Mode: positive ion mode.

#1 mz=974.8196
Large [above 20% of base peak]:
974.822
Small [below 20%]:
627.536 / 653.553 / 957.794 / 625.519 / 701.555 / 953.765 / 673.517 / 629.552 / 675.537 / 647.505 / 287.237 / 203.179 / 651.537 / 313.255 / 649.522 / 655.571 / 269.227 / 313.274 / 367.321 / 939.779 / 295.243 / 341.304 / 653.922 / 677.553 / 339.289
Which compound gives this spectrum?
Lipid: TG 60:9 (C63H104O6, [M+NH4]+). RT = 623 s.
Peaks:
  m/z 974.822 C63H108NO6+ (precursor)
  m/z 957.794 C63H105O6+ loss of NH3
  m/z 701.555 C47H73O4+
  m/z 675.537 C45H71O4+
  m/z 673.517 C45H69O4+
  m/z 655.571 C43H75O4+
  m/z 653.553 C43H73O4+
  m/z 651.537 C43H71O4+
  m/z 649.522 C43H69O4+
  m/z 647.505 C43H67O4+
  m/z 629.552 C41H73O4+
  m/z 627.536 C41H71O4+
  m/z 625.519 C41H69O4+
  m/z 367.321 C23H43O3+
  m/z 313.274 C19H37O3+
  m/z 313.255 C22H33O+
  m/z 287.237 C20H31O+
  m/z 269.227 C20H29+
  m/z 203.179 C15H23+

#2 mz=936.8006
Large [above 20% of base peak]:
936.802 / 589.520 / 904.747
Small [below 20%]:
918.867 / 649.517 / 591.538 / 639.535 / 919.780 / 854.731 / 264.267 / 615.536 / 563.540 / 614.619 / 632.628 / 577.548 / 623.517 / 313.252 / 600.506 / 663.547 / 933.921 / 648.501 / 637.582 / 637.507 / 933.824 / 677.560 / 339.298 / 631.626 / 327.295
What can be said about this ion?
[M+NH4]+ of TG 57:7, C60H102O6 (rule-based lipid annotation). RT = 623 s.
Peaks:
  m/z 936.802 C60H106NO6+ (precursor)
  m/z 919.780 C60H103O6+ loss of NH3
  m/z 854.731 C54H96NO6+ loss of C6H10
  m/z 649.517 C43H69O4+
  m/z 639.535 C42H71O4+
  m/z 615.536 C40H71O4+
  m/z 591.538 C38H71O4+
  m/z 589.520 C38H69O4+
  m/z 563.540 C37H71O3+
  m/z 313.252 C22H33O+
  m/z 264.267 C18H34N+

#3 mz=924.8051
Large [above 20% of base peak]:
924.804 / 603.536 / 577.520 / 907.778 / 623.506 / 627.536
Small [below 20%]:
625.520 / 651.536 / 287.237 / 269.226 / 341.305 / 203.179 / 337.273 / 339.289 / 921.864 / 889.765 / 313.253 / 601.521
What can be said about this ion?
[M+NH4]+ of TG 56:6, C59H102O6 (rule-based lipid annotation). RT = 625 s.
Peaks:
  m/z 924.804 C59H106NO6+ (precursor)
  m/z 907.778 C59H103O6+ loss of NH3
  m/z 651.536 C43H71O4+
  m/z 627.536 C41H71O4+
  m/z 625.520 C41H69O4+
  m/z 623.506 C41H67O4+
  m/z 603.536 C39H71O4+
  m/z 577.520 C37H69O4+
  m/z 341.305 C21H41O3+
  m/z 339.289 C21H39O3+
  m/z 337.273 C21H37O3+
  m/z 287.237 C20H31O+
  m/z 269.226 C20H29+
  m/z 203.179 C15H23+

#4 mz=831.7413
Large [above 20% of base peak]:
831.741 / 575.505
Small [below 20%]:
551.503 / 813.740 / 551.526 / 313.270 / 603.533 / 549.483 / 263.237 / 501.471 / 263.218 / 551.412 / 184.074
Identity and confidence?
Likely formula C53H98O6 ([M+H]+, ion C53H99O6+). Likely class: Glycerolipids. RT = 624 s.
Peaks:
  m/z 831.741 C53H99O6+ (precursor)
  m/z 813.740 C53H97O5+ loss of H2O
  m/z 603.533 C39H71O4+
  m/z 575.505 C37H67O4+
  m/z 551.503 C35H67O4+
  m/z 501.471 C34H61O2+
  m/z 263.237 C18H31O+

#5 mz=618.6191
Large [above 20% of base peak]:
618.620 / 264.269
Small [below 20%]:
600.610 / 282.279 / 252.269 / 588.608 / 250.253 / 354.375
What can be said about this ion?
ceramide; Cer 18:1;O2/23:0; C41H81NO3; [M+H-H2O]+. RT = 624 s.
Peaks:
  m/z 618.620 C41H80NO2+ (precursor)
  m/z 600.610 C41H78NO+ loss of H2O
  m/z 588.608 C40H78NO+ loss of CH2O
  m/z 282.279 C18H36NO+
  m/z 264.269 C18H34N+
  m/z 252.269 C17H34N+

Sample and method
Source given for the study: Homo sapiens/Rattus norvegicus
Run details: method: QTOF positive mode
Study: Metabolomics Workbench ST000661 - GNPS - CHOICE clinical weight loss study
